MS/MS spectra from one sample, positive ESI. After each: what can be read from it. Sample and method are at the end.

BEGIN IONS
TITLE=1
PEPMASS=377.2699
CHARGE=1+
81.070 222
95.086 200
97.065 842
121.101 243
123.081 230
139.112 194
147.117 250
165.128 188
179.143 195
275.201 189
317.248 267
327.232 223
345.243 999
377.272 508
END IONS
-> Unassigned. It comes off at 711 s.

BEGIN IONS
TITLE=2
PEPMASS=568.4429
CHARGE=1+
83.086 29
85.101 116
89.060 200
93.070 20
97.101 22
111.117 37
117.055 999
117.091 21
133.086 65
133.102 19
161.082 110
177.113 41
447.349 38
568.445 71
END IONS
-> C29H62NO9+; most likely C29H58O9 as [M+NH4]+. No structure assigned. Class: Carboxylic acids and derivatives. It comes off at 689 s.
Peaks: 85.101 C6H13+; 89.060 C4H9O2+; 117.055 C5H9O3+; 133.086 C6H13O3+; 161.082 C7H13O4+; 177.113 C8H17O4+; 568.445 C29H62NO9+ (precursor)
Candidates for C29H58O9 [M+NH4]+, with the chance of each: CCCCCCCCCCCCCCOCCOCCOCCOCCOCCOCCOCC(=O)OC (in silico) (0.21); something else (0.79)

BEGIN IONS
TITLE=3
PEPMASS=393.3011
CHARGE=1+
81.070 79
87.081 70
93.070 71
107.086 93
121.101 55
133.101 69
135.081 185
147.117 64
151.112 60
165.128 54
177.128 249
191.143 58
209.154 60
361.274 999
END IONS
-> Ion formula C24H41O4+; adduct and structure open. It comes off at 683 s.
Peaks: 81.070 C6H9+; 87.081 C5H11O+; 93.070 C7H9+; 107.086 C8H11+; 121.101 C9H13+; 133.101 C10H13+; 135.081 C9H11O+; 147.117 C11H15+; 151.112 C10H15O+; 165.128 C11H17O+; 177.128 C12H17O+; 191.143 C13H19O+; 209.154 C13H21O2+; 361.274 C23H37O3+ (CH4O lost)

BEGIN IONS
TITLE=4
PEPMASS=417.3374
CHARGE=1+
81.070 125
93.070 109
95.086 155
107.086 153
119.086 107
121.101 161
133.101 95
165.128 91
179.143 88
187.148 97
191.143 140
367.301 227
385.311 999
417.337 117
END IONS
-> Ion formula C27H45O3+; adduct and structure open. It comes off at 708 s.
Peaks: 81.070 C6H9+; 93.070 C7H9+; 95.086 C7H11+; 107.086 C8H11+; 119.086 C9H11+; 121.101 C9H13+; 133.101 C10H13+; 165.128 C11H17O+; 179.143 C12H19O+; 187.148 C14H19+; 191.143 C13H19O+; 367.301 C26H39O+ (CH6O2 lost); 385.311 C26H41O2+ (CH4O lost); 417.337 C27H45O3+ (precursor)

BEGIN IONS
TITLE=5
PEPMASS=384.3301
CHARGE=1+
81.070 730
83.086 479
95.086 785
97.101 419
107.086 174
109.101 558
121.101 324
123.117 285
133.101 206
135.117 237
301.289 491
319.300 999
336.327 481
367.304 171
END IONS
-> C23H46NOS+; most likely C23H45NOS as [M+H]+. No structure assigned. It comes off at 713 s.
Peaks: 81.070 C6H9+; 83.086 C6H11+; 95.086 C7H11+; 97.101 C7H13+; 107.086 C8H11+; 109.101 C8H13+; 121.101 C9H13+; 123.117 C9H15+; 133.101 C10H13+; 135.117 C10H15+; 301.289 C22H37+ (CH9NOS lost); 319.300 C22H39O+ (CH7NS lost); 336.327 C22H42NO+ (CH4S lost); 367.304 C23H43OS+ (NH3 lost)

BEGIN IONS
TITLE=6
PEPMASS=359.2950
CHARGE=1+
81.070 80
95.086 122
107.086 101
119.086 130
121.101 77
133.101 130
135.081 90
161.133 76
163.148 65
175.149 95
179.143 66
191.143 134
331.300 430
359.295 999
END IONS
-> Ion formula C24H39O2+; adduct and structure open. It comes off at 704 s.
Peaks: 81.070 C6H9+; 95.086 C7H11+; 107.086 C8H11+; 119.086 C9H11+; 121.101 C9H13+; 133.101 C10H13+; 135.081 C9H11O+; 161.133 C12H17+; 163.148 C12H19+; 175.149 C13H19+; 179.143 C12H19O+; 191.143 C13H19O+; 331.300 C23H39O+ (CO lost); 359.295 C24H39O2+ (precursor)

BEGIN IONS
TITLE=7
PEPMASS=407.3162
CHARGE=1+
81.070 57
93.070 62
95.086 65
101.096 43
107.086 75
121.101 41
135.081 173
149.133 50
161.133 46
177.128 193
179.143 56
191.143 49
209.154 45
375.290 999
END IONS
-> Ion formula C25H43O4+; adduct and structure open. It comes off at 695 s.
Peaks: 81.070 C6H9+; 93.070 C7H9+; 95.086 C7H11+; 101.096 C6H13O+; 107.086 C8H11+; 121.101 C9H13+; 135.081 C9H11O+; 149.133 C11H17+; 161.133 C12H17+; 177.128 C12H17O+; 179.143 C12H19O+; 191.143 C13H19O+; 209.154 C13H21O2+; 375.290 C24H39O3+ (CH4O lost)

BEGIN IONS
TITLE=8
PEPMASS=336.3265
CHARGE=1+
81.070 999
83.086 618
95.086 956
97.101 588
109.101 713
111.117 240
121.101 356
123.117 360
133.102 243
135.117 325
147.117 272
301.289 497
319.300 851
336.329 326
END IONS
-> C22H42NO+; most likely C22H41NO as [M+H]+. No structure assigned. It comes off at 705 s.
Peaks: 81.070 C6H9+; 83.086 C6H11+; 95.086 C7H11+; 97.101 C7H13+; 109.101 C8H13+; 111.117 C8H15+; 121.101 C9H13+; 123.117 C9H15+; 133.102 C10H13+; 135.117 C10H15+; 147.117 C11H15+; 301.289 C22H37+ (H2O + NH3 lost); 319.300 C22H39O+ (NH3 lost); 336.329 C22H42NO+ (precursor)

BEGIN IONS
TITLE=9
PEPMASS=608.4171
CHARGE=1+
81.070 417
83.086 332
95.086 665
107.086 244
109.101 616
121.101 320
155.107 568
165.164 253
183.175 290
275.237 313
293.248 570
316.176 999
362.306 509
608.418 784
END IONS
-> Ion formula C34H58NO8+; adduct and structure open. It comes off at 703 s.
Peaks: 81.070 C6H9+; 83.086 C6H11+; 95.086 C7H11+; 107.086 C8H11+; 109.101 C8H13+; 121.101 C9H13+; 155.107 C9H15O2+; 165.164 C12H21+; 183.175 C12H23O+; 275.237 C19H31O+; 293.248 C19H33O2+; 316.176 C15H26NO6+; 362.306 C23H40NO2+; 608.418 C34H58NO8+ (precursor)

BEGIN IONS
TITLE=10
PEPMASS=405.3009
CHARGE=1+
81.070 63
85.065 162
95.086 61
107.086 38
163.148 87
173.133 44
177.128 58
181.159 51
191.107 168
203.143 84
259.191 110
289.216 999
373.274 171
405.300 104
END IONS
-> Ion formula C25H41O4+; adduct and structure open. It comes off at 712 s.
Peaks: 81.070 C6H9+; 85.065 C5H9O+; 95.086 C7H11+; 163.148 C12H19+; 173.133 C13H17+; 177.128 C12H17O+; 181.159 C12H21O+; 191.107 C12H15O2+; 203.143 C14H19O+; 259.191 C14H27O4+; 289.216 C19H29O2+; 373.274 C24H37O3+ (CH4O lost); 405.300 C25H41O4+ (precursor)

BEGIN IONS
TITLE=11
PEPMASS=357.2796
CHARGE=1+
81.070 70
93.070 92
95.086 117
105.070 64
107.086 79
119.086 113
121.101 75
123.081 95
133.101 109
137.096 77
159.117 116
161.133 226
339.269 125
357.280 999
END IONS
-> Ion formula C24H37O2+; adduct and structure open. It comes off at 687 s.
Peaks: 81.070 C6H9+; 93.070 C7H9+; 95.086 C7H11+; 105.070 C8H9+; 107.086 C8H11+; 119.086 C9H11+; 121.101 C9H13+; 123.081 C8H11O+; 133.101 C10H13+; 137.096 C9H13O+; 159.117 C12H15+; 161.133 C12H17+; 339.269 C24H35O+ (H2O lost); 357.280 C24H37O2+ (precursor)

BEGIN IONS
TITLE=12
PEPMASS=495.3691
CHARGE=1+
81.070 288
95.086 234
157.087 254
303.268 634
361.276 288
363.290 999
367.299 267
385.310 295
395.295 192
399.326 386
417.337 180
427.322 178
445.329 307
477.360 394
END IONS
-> Ion formula C29H51O6+; adduct and structure open. It comes off at 712 s.
Peaks: 81.070 C6H9+; 95.086 C7H11+; 157.087 C8H13O3+; 303.268 C21H35O+; 363.290 C23H39O3+; 385.310 C26H41O2+; 395.295 C27H39O2+; 399.326 C27H43O2+ (C2H8O4 lost); 417.337 C27H45O3+ (C2H6O3 lost); 427.322 C28H43O3+ (CH8O3 lost); 477.360 C29H49O5+ (H2O lost)

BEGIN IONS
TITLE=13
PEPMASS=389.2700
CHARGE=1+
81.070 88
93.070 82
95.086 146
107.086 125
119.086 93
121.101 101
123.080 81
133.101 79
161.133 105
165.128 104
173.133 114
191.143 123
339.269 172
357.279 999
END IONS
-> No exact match. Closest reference: ChenoDeoxyCholic acid, CC(CCC(=O)O)C1CCC2C3C(O)CC4CC(O)CCC4(C)C3CCC12C ([M+H-H2O]+ 375.2894), shifted by +13.9793 (+O -H2). Ion formula C24H37O4+. Treat the relationship as a lead only. It comes off at 685 s.
Peaks: 81.070 C6H9+; 93.070 C7H9+; 95.086 C7H11+; 107.086 C8H11+; 119.086 C9H11+; 121.101 C9H13+; 123.080 C8H11O+; 133.101 C10H13+; 161.133 C12H17+; 173.133 C13H17+

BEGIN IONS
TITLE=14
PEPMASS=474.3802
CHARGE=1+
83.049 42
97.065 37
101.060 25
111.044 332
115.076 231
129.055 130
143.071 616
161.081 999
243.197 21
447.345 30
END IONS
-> C26H52NO6+; most likely C26H48O6 as [M+NH4]+. No structure assigned. Class: Fatty Acyls. It comes off at 699 s.
Peaks: 83.049 C5H7O+; 111.044 C6H7O2+; 115.076 C6H11O2+; 129.055 C6H9O3+; 143.071 C7H11O3+; 161.081 C7H13O4+

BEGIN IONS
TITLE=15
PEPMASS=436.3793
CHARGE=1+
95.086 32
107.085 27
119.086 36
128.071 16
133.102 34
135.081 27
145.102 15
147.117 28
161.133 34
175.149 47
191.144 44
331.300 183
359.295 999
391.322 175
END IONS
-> Best ion formula, uncertain: C27H50NO3+. It comes off at 705 s.
Peaks: 175.149 C13H19+; 191.144 C13H19O+; 331.300 C23H39O+; 359.295 C24H39O2+ (C3H11NO lost); 391.322 C25H43O3+ (C2H7N lost)

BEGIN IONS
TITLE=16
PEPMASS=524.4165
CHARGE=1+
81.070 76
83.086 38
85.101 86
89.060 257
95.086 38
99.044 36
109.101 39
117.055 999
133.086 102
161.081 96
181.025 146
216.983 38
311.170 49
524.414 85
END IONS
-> C27H58NO8+; most likely C27H54O8 as [M+NH4]+. No structure assigned. Class: Carboxylic acids and derivatives. It comes off at 691 s.
Peaks: 81.070 C6H9+; 85.101 C6H13+; 117.055 C5H9O3+; 161.081 C7H13O4+; 311.170 C13H27O8+; 524.414 C27H58NO8+ (precursor)
Candidates for C27H54O8 [M+NH4]+, with the chance of each: CCCCCCCCCCCCCCOCCOCCOCCOCCOCCOCC(=O)OC (in silico) (0.21); something else (0.79)

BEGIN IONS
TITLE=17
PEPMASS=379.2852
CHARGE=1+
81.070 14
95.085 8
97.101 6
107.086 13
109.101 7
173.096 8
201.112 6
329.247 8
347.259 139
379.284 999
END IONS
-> Best ion formula, uncertain: C23H39O4+. It comes off at 723 s.
Peaks: 81.070 C6H9+; 95.085 C7H11+; 97.101 C7H13+; 107.086 C8H11+; 109.101 C8H13+; 173.096 C12H13O+; 201.112 C10H17O4+; 329.247 C22H33O2+ (CH6O2 lost); 347.259 C22H35O3+ (CH4O lost); 379.284 C23H39O4+ (precursor)

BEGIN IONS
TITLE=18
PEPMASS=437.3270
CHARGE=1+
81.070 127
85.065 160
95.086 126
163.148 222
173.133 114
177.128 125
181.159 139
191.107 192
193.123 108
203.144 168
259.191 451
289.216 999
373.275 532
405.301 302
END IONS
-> C26H45O5+; most likely C26H44O5 as [M+H]+. No structure assigned. It comes off at 697 s.
Peaks: 81.070 C6H9+; 85.065 C5H9O+; 95.086 C7H11+; 163.148 C12H19+; 173.133 C13H17+; 177.128 C12H17O+; 181.159 C12H21O+; 191.107 C12H15O2+; 193.123 C12H17O2+; 203.144 C14H19O+; 259.191 C14H27O4+; 289.216 C19H29O2+; 373.275 C24H37O3+ (C2H8O2 lost); 405.301 C25H41O4+ (CH4O lost)

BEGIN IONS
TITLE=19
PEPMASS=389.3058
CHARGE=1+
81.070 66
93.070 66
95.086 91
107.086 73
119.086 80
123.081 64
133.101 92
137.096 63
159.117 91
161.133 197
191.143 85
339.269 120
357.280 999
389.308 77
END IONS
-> Ion formula C25H41O3+; adduct and structure open. It comes off at 688 s.
Peaks: 81.070 C6H9+; 93.070 C7H9+; 95.086 C7H11+; 107.086 C8H11+; 119.086 C9H11+; 123.081 C8H11O+; 133.101 C10H13+; 137.096 C9H13O+; 159.117 C12H15+; 161.133 C12H17+; 191.143 C13H19O+; 339.269 C24H35O+ (CH6O2 lost); 357.280 C24H37O2+ (CH4O lost); 389.308 C25H41O3+ (precursor)

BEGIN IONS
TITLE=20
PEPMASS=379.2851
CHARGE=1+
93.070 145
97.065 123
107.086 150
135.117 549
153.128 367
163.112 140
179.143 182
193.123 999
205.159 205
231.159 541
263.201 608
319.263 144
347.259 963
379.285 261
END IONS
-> Ion formula C23H39O4+; adduct and structure open. It comes off at 693 s.
Peaks: 93.070 C7H9+; 97.065 C6H9O+; 107.086 C8H11+; 135.117 C10H15+; 153.128 C10H17O+; 163.112 C11H15O+; 179.143 C12H19O+; 193.123 C12H17O2+; 205.159 C14H21O+; 231.159 C12H23O4+; 263.201 C17H27O2+; 319.263 C21H35O2+ (C2H4O2 lost); 347.259 C22H35O3+ (CH4O lost); 379.285 C23H39O4+ (precursor)

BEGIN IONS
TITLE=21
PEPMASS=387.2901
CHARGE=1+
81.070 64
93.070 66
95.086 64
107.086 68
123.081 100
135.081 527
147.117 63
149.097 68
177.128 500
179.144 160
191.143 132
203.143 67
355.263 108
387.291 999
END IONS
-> C25H39O3+; most likely C25H38O3 as [M+H]+. No structure assigned. Class: Steroids and steroid derivatives. It comes off at 692 s.
Peaks: 81.070 C6H9+; 93.070 C7H9+; 95.086 C7H11+; 107.086 C8H11+; 123.081 C8H11O+; 135.081 C9H11O+; 147.117 C11H15+; 149.097 C10H13O+; 177.128 C12H17O+; 179.144 C12H19O+; 191.143 C13H19O+; 203.143 C14H19O+; 355.263 C24H35O2+ (CH4O lost); 387.291 C25H39O3+ (precursor)

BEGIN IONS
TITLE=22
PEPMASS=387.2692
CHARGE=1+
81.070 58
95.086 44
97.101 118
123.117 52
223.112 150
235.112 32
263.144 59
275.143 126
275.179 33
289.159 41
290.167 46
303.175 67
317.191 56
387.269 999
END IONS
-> The ion is best explained as C28H35O+. It comes off at 715 s.
Peaks: 81.070 C6H9+; 95.086 C7H11+; 97.101 C7H13+; 123.117 C9H15+; 223.112 C16H15O+; 235.112 C17H15O+; 263.144 C19H19O+; 275.143 C20H19O+; 275.179 C21H23+; 289.159 C21H21O+ (C7H14 lost); 290.167 C21H22O+•; 303.175 C22H23O+ (C6H12 lost); 317.191 C23H25O+ (C5H10 lost); 387.269 C28H35O+ (precursor)

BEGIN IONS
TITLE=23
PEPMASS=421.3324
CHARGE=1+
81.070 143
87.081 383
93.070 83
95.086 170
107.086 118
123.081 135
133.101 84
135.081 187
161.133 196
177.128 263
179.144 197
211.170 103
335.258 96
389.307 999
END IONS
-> Ion formula C26H45O4+; adduct and structure open. It comes off at 707 s.
Peaks: 81.070 C6H9+; 87.081 C5H11O+; 93.070 C7H9+; 95.086 C7H11+; 107.086 C8H11+; 123.081 C8H11O+; 133.101 C10H13+; 135.081 C9H11O+; 161.133 C12H17+; 177.128 C12H17O+; 179.144 C12H19O+; 211.170 C13H23O2+; 335.258 C21H35O3+ (C5H10O lost); 389.307 C25H41O3+ (CH4O lost)

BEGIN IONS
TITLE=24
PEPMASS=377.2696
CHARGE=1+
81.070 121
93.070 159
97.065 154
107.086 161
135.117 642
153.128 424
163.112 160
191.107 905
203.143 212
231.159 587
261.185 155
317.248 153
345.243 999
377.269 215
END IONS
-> Ion formula C23H37O4+; adduct and structure open. It comes off at 687 s.
Peaks: 81.070 C6H9+; 93.070 C7H9+; 97.065 C6H9O+; 107.086 C8H11+; 135.117 C10H15+; 153.128 C10H17O+; 163.112 C11H15O+; 191.107 C12H15O2+; 203.143 C14H19O+; 231.159 C12H23O4+; 261.185 C17H25O2+; 317.248 C21H33O2+ (C2H4O2 lost); 345.243 C22H33O3+ (CH4O lost); 377.269 C23H37O4+ (precursor)

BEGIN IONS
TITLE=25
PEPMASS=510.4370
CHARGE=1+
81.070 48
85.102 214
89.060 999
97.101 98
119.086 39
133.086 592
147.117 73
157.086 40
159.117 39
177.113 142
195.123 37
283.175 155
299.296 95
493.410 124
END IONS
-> C27H60NO7+; most likely C27H56O7 as [M+NH4]+. No structure assigned. Class: Organooxygen compounds. It comes off at 695 s.
Peaks: 81.070 C6H9+; 85.102 C6H13+; 97.101 C7H13+; 147.117 C11H15+; 283.175 C12H27O7+; 493.410 C27H57O7+ (NH3 lost)
Candidates for C27H56O7 [M+NH4]+, with the chance of each: CCCCCCCCCCCCCCCOCCOCCOCCOCCOCCOCCO (0.50); something else (0.50)

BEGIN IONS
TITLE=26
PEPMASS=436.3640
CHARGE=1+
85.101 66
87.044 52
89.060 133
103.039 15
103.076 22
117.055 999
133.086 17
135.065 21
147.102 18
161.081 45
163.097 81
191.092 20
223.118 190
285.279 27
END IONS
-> C23H50NO6+; most likely C23H46O6 as [M+NH4]+. No structure assigned. It comes off at 693 s.
Peaks: 85.101 C6H13+; 87.044 C4H7O2+; 117.055 C5H9O3+; 161.081 C7H13O4+; 163.097 C7H15O4+; 223.118 C9H19O6+
Candidates for C23H46O6 [M+NH4]+, with the chance of each: CCCCCCCCCCCCCCOCCOCCOCCOCC(=O)OC (in silico) (0.20); something else (0.80)

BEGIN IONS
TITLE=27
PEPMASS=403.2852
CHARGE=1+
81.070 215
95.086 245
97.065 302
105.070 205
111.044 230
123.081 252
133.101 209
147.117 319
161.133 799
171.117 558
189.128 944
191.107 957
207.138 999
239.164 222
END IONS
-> Ion formula C25H39O4+; adduct and structure open. It comes off at 694 s.
Peaks: 81.070 C6H9+; 95.086 C7H11+; 97.065 C6H9O+; 105.070 C8H9+; 111.044 C6H7O2+; 123.081 C8H11O+; 133.101 C10H13+; 147.117 C11H15+; 161.133 C12H17+; 171.117 C13H15+; 189.128 C13H17O+; 191.107 C12H15O2+; 207.138 C13H19O2+; 239.164 C14H23O3+

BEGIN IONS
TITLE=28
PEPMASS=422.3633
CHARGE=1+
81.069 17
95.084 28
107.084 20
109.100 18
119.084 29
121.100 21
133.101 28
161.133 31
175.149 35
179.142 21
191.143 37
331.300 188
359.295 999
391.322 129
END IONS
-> Ion formula C26H48NO3+; adduct and structure open. It comes off at 704 s.
Peaks: 331.300 C23H39O+ (C3H9NO2 lost); 359.295 C24H39O2+ (C2H9NO lost); 391.322 C25H43O3+ (CH5N lost)

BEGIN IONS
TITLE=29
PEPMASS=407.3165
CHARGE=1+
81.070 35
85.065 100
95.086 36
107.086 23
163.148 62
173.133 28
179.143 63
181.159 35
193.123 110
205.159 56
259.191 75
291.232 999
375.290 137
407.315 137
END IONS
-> Ion formula C25H43O4+; adduct and structure open. It comes off at 722 s.
Peaks: 85.065 C5H9O+; 163.148 C12H19+; 179.143 C12H19O+; 193.123 C12H17O2+; 205.159 C14H21O+; 259.191 C14H27O4+; 291.232 C19H31O2+; 375.290 C24H39O3+ (CH4O lost); 407.315 C25H43O4+ (precursor)

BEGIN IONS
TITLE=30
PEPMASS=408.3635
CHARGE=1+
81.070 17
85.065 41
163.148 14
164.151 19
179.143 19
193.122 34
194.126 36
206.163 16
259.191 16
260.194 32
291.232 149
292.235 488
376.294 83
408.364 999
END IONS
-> Unknown. It comes off at 721 s.

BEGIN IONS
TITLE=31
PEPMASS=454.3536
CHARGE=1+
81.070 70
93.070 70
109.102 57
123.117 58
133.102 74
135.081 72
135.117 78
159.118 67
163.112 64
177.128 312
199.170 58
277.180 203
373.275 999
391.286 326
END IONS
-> Best ion formula, uncertain: C26H48NO5+. It comes off at 683 s.
Peaks: 81.070 C6H9+; 93.070 C7H9+; 109.102 C8H13+; 123.117 C9H15+; 133.102 C10H13+; 135.081 C9H11O+; 135.117 C10H15+; 159.118 C12H15+; 163.112 C11H15O+; 177.128 C12H17O+; 199.170 C12H23O2+; 373.275 C24H37O3+ (C2H11NO2 lost); 391.286 C24H39O4+ (C2H9NO lost)

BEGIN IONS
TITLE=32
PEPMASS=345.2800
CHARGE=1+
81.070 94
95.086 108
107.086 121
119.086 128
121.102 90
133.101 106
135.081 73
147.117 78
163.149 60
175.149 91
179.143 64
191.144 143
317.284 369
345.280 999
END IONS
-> Best ion formula, uncertain: C23H37O2+. It comes off at 690 s.
Peaks: 81.070 C6H9+; 95.086 C7H11+; 107.086 C8H11+; 119.086 C9H11+; 121.102 C9H13+; 133.101 C10H13+; 135.081 C9H11O+; 147.117 C11H15+; 163.149 C12H19+; 175.149 C13H19+; 179.143 C12H19O+; 191.144 C13H19O+; 317.284 C22H37O+ (CO lost); 345.280 C23H37O2+ (precursor)

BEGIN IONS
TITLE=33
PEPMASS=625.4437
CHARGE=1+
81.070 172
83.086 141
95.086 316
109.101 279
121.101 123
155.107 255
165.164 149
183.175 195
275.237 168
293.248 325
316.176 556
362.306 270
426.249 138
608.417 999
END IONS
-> C34H61N2O8+; most likely C34H57NO8 as [M+NH4]+. No structure assigned. It comes off at 702 s.
Peaks: 81.070 C6H9+; 83.086 C6H11+; 95.086 C7H11+; 109.101 C8H13+; 121.101 C9H13+; 155.107 C9H15O2+; 165.164 C12H21+; 183.175 C12H23O+; 275.237 C19H31O+; 293.248 C19H33O2+; 316.176 C15H26NO6+; 362.306 C23H40NO2+; 426.249 C22H36NO7+; 608.417 C34H58NO8+ (NH3 lost)

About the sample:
Source given for the study: environmental samples
Mass spectrometer: Q Exactive
Study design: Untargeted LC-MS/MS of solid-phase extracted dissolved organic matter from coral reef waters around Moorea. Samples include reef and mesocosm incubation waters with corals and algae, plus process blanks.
Extract: solid-phase extraction (PPL)
Setting: coral reef, Moorea
Material: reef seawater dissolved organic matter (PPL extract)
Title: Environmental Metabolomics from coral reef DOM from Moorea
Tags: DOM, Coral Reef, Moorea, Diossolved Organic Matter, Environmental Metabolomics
